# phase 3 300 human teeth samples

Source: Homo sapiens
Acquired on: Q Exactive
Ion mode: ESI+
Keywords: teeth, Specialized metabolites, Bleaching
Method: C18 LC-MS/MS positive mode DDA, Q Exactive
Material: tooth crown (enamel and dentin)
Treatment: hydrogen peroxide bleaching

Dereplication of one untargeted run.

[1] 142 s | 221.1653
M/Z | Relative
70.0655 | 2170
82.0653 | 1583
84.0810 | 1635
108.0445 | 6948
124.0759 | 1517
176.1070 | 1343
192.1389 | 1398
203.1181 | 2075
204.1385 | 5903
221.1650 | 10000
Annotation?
Peaks explained: 204.1385 C13H18NO+, 124.0759 C7H10NO+, 108.0445 C6H6NO+, 84.0810 C5H10N+, 82.0653 C5H8N+, 70.0655 C4H8N+. Best ion formula, uncertain: C13H21N2O+. (p = 0.52)

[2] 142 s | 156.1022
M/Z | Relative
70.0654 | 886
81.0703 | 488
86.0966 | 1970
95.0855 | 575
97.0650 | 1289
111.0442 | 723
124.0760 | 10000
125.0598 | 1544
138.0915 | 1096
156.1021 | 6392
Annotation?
Peaks explained: 124.0760 C7H10NO+, 86.0966 C5H12N+. Composition C8H14NO2+; not identified further. (p = 1.00)

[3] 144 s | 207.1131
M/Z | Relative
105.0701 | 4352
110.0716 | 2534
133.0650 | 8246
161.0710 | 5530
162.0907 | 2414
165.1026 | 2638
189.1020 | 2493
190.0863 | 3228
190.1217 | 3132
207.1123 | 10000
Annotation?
Composition C11H15N2O2+; not identified further. (p = 1.00)

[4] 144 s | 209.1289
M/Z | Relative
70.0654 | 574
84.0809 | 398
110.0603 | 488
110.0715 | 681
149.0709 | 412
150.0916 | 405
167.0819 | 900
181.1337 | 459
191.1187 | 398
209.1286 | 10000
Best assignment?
Composition C11H17N2O2+; not identified further. (p = 0.97)

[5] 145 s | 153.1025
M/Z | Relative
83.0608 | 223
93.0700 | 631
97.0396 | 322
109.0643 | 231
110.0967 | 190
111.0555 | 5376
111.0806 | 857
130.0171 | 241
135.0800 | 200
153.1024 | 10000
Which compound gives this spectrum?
Fragment formulas: 111.0806 C7H11O+, 111.0555 C5H7N2O+, 109.0643 C7H9O+, 97.0396 C4H5N2O+, 93.0700 C7H9+, 83.0608 C4H7N2+. Composition C8H13N2O+; not identified further. (p = 0.99)
